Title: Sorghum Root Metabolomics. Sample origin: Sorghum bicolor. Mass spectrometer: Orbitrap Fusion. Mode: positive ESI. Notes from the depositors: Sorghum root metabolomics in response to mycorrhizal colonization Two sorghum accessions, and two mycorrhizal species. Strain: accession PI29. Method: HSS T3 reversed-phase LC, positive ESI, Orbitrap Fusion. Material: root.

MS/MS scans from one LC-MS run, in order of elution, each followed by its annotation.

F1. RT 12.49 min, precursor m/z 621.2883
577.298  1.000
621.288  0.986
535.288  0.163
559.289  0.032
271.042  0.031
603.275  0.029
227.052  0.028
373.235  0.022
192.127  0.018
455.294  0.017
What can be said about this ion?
C30H46NaO12+; most likely C30H46O12 as [M+Na]+. No structure assigned. Confidence 0.95.
Peaks:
621.288 C30H46NaO12+ (precursor)
577.298 C29H46NaO10+ (CO2 lost)
535.288 C29H43O9+ (CH3NaO3 lost)

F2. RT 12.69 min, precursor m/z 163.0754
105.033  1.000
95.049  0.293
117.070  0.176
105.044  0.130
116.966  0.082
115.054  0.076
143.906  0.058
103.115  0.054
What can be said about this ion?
Composition C10H11O2+; not identified further. Confidence 1.00.
Peaks:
117.070 C9H9+ (CH2O2 lost)
115.054 C9H7+ (CH4O2 lost)
105.033 C7H5O+ (C3H6O lost)
95.049 C6H7O+ (C4H4O lost)

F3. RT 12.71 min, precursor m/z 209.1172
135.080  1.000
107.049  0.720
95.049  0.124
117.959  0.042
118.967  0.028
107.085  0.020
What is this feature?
Composition C12H17O3+; not identified further. Confidence 0.99.
Peaks:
135.080 C9H11O+ (C3H6O2 lost)
107.049 C7H7O+ (C5H10O2 lost)
95.049 C6H7O+ (C6H10O2 lost)

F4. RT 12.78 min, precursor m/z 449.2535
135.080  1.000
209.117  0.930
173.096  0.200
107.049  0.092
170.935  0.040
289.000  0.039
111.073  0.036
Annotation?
C25H37O7+; most likely C25H36O7 as [M+H]+. No structure assigned. Class: Benzene and substituted derivatives. Confidence 0.97.
Peaks:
209.117 C12H17O3+
173.096 C12H13O+
135.080 C9H11O+
107.049 C7H7O+
Ranked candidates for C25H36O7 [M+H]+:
CC(C)(c1ccc(OCC(O)CO)cc1)c1ccc(OCC(O)COCCCCO)cc1 (in silico) (0.11)
other (0.89)

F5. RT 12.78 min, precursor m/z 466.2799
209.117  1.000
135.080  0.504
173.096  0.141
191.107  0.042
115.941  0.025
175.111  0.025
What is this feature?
C25H40NO7+; most likely C25H36O7 as [M+NH4]+. No structure assigned. Class: Benzene and substituted derivatives. Confidence 0.99.
Peaks:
209.117 C12H17O3+
191.107 C12H15O2+
173.096 C12H13O+
135.080 C9H11O+

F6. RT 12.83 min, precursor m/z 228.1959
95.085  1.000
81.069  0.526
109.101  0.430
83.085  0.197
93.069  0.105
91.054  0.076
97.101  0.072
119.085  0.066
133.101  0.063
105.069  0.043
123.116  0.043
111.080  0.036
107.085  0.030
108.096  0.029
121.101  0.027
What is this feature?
Composition C13H26NO2+; not identified further. Confidence 1.00.
Peaks:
133.101 C10H13+ (C3H13NO2 lost)
123.116 C9H15+ (C4H11NO2 lost)
119.085 C9H11+ (C4H15NO2 lost)
109.101 C8H13+ (C5H13NO2 lost)
105.069 C8H9+ (C5H17NO2 lost)
97.101 C7H13+ (C6H13NO2 lost)
95.085 C7H11+ (C6H15NO2 lost)
93.069 C7H9+ (C6H17NO2 lost)
91.054 C7H7+ (C6H19NO2 lost)
83.085 C6H11+ (C7H15NO2 lost)
81.069 C6H9+ (C7H17NO2 lost)

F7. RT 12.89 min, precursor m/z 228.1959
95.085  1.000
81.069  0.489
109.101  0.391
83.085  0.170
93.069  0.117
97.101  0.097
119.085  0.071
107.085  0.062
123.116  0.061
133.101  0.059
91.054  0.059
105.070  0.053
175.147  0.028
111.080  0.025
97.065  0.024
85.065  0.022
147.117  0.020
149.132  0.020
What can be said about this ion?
Composition C13H26NO2+; not identified further. Confidence 1.00.
Peaks:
133.101 C10H13+ (C3H13NO2 lost)
123.116 C9H15+ (C4H11NO2 lost)
119.085 C9H11+ (C4H15NO2 lost)
109.101 C8H13+ (C5H13NO2 lost)
107.085 C8H11+ (C5H15NO2 lost)
105.070 C8H9+ (C5H17NO2 lost)
97.101 C7H13+ (C6H13NO2 lost)
95.085 C7H11+ (C6H15NO2 lost)
93.069 C7H9+ (C6H17NO2 lost)
91.054 C7H7+ (C6H19NO2 lost)
83.085 C6H11+ (C7H15NO2 lost)
81.069 C6H9+ (C7H17NO2 lost)

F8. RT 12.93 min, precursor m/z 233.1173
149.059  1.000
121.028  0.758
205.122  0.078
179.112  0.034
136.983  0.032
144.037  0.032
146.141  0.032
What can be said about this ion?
Composition C14H17O3+; not identified further. Confidence 1.00.
Peaks:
205.122 C13H17O2+ (CO lost)
149.059 C9H9O2+ (C5H8O lost)
121.028 C7H5O2+ (C7H12O lost)

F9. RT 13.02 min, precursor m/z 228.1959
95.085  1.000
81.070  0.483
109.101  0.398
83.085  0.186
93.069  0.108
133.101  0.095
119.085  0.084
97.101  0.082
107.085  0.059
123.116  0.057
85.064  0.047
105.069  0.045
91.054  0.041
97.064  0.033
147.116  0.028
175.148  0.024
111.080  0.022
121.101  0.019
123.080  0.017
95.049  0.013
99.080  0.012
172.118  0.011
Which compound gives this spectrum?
Composition C13H26NO2+; not identified further. Confidence 1.00.
Peaks:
133.101 C10H13+ (C3H13NO2 lost)
123.116 C9H15+ (C4H11NO2 lost)
119.085 C9H11+ (C4H15NO2 lost)
109.101 C8H13+ (C5H13NO2 lost)
107.085 C8H11+ (C5H15NO2 lost)
105.069 C8H9+ (C5H17NO2 lost)
97.101 C7H13+ (C6H13NO2 lost)
95.085 C7H11+ (C6H15NO2 lost)
93.069 C7H9+ (C6H17NO2 lost)
91.054 C7H7+ (C6H19NO2 lost)
85.064 C5H9O+ (C8H17NO lost)
83.085 C6H11+ (C7H15NO2 lost)
81.070 C6H9+ (C7H17NO2 lost)

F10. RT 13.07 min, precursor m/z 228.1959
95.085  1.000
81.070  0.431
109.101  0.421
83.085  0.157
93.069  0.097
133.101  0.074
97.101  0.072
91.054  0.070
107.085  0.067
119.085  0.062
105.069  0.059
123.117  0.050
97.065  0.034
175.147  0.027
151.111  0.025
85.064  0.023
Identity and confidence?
Composition C13H26NO2+; not identified further. Confidence 1.00.
Peaks:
133.101 C10H13+ (C3H13NO2 lost)
123.117 C9H15+ (C4H11NO2 lost)
119.085 C9H11+ (C4H15NO2 lost)
109.101 C8H13+ (C5H13NO2 lost)
107.085 C8H11+ (C5H15NO2 lost)
105.069 C8H9+ (C5H17NO2 lost)
97.101 C7H13+ (C6H13NO2 lost)
95.085 C7H11+ (C6H15NO2 lost)
93.069 C7H9+ (C6H17NO2 lost)
91.054 C7H7+ (C6H19NO2 lost)
83.085 C6H11+ (C7H15NO2 lost)
81.070 C6H9+ (C7H17NO2 lost)

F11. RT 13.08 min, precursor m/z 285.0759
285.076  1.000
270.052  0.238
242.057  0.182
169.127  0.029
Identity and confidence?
Composition C16H13O5+; not identified further. Confidence 0.99.
Peaks:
285.076 C16H13O5+ (precursor)
270.052 C15H10O5+•
242.057 C14H10O4+•
Ranked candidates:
2-(3-hydroxy-4-methoxyphenyl)chromenylium-5,7-diol, COc1ccc(-c2ccc3c(O)cc(O)cc3[o+]2)cc1O as [M]+ (0.13)
Genkwanin, COc1cc(O)c2c(=O)cc(-c3ccc(O)cc3)oc2c1 as [M+H]+ (0.07)
Acacetin, COc1ccc(-c2cc(=O)c3c(O)cc(O)cc3o2)cc1 as [M+H]+ (0.04)
other (0.76)

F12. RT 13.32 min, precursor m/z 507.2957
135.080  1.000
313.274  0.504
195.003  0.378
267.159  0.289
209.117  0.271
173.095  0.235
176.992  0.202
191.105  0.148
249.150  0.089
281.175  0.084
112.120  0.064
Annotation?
No annotation.

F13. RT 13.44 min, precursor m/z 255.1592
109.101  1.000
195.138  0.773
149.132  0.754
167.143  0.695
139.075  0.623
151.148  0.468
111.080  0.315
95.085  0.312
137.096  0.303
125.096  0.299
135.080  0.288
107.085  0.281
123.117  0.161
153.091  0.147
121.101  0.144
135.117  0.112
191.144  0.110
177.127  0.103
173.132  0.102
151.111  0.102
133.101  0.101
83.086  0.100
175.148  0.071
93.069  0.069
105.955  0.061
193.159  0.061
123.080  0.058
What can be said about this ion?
Composition C14H23O4+; not identified further. Confidence 1.00.
Peaks:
195.138 C12H19O2+ (C2H4O2 lost)
177.127 C12H17O+ (C2H6O3 lost)
175.148 C13H19+ (CH4O4 lost)
173.132 C13H17+ (CH6O4 lost)
167.143 C11H19O+ (C3H4O3 lost)
153.091 C9H13O2+ (C5H10O2 lost)
151.148 C11H19+ (C3H4O4 lost)
151.111 C10H15O+ (C4H8O3 lost)
149.132 C11H17+ (C3H6O4 lost)
139.075 C8H11O2+ (C6H12O2 lost)
137.096 C9H13O+ (C5H10O3 lost)
135.117 C10H15+ (C4H8O4 lost)
135.080 C9H11O+ (C5H12O3 lost)
133.101 C10H13+ (C4H10O4 lost)
125.096 C8H13O+ (C6H10O3 lost)
123.117 C9H15+ (C5H8O4 lost)
123.080 C8H11O+ (C6H12O3 lost)
121.101 C9H13+ (C5H10O4 lost)
111.080 C7H11O+ (C7H12O3 lost)
109.101 C8H13+ (C6H10O4 lost)
107.085 C8H11+ (C6H12O4 lost)
95.085 C7H11+ (C7H12O4 lost)
93.069 C7H9+ (C7H14O4 lost)
83.086 C6H11+ (C8H12O4 lost)

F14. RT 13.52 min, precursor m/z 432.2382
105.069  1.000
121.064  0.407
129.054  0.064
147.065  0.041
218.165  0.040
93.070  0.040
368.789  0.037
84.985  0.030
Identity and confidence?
C24H34NO6+; most likely C24H30O6 as [M+NH4]+. No structure assigned. Confidence 0.98.
Peaks:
147.065 C6H11O4+
129.054 C6H9O3+
121.064 C8H9O+
105.069 C8H9+

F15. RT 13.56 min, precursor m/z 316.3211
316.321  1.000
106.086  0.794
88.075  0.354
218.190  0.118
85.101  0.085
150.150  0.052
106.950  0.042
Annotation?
Composition C19H42NO2+; not identified further. Confidence 1.00.
Peaks:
316.321 C19H42NO2+ (precursor)
85.101 C6H13+

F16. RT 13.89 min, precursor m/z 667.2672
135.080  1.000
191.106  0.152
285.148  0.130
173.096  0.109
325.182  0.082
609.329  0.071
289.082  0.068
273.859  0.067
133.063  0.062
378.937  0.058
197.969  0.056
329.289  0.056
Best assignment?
Not annotated.

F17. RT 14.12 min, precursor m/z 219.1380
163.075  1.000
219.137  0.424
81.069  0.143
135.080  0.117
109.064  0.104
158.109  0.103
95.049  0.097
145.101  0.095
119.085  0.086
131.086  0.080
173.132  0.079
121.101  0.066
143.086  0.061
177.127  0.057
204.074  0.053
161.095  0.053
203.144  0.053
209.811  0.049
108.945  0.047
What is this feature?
Composition C14H19O2+; not identified further. Confidence 1.00.
Peaks:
219.137 C14H19O2+ (precursor)
177.127 C12H17O+ (C2H2O lost)
173.132 C13H17+ (CH2O2 lost)
163.075 C10H11O2+ (C4H8 lost)
161.095 C11H13O+ (C3H6O lost)
158.109 C12H14+•
145.101 C11H13+ (C3H6O2 lost)
143.086 C11H11+ (C3H8O2 lost)
135.080 C9H11O+ (C5H8O lost)
131.086 C10H11+ (C4H8O2 lost)
121.101 C9H13+ (C5H6O2 lost)
119.085 C9H11+ (C5H8O2 lost)
109.064 C7H9O+ (C7H10O lost)
95.049 C6H7O+ (C8H12O lost)
81.069 C6H9+ (C8H10O2 lost)

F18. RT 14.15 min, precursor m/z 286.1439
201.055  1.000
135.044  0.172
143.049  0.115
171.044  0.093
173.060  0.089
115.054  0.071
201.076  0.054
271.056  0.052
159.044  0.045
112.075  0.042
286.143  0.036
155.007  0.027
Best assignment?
Neutral formula C17H19NO3 ([M+H]+); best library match Piperine, SMILES O1COc2ccc(C=CC=CC(=O)N3CCCCC3)cc21. Belongs to Alkaloids and derivatives.
Peaks:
286.143 C17H20NO3+ (precursor)
201.055 C12H9O3+ from *C(=O)C=CC=Cc1ccc2c(c1)OCO2
173.060 C11H9O2+ from *C=CC=Cc1ccc2c(c1)OCO2
171.044 C11H7O2+ (C6H13NO lost)
159.044 C10H7O2+ (C7H13NO lost)
143.049 C10H7O+ (C7H13NO2 lost)
135.044 C8H7O2+ (C9H13NO lost)
115.054 C9H7+ (C8H13NO3 lost)
112.075 C6H10NO+ from *C(=O)N1CCCCC1
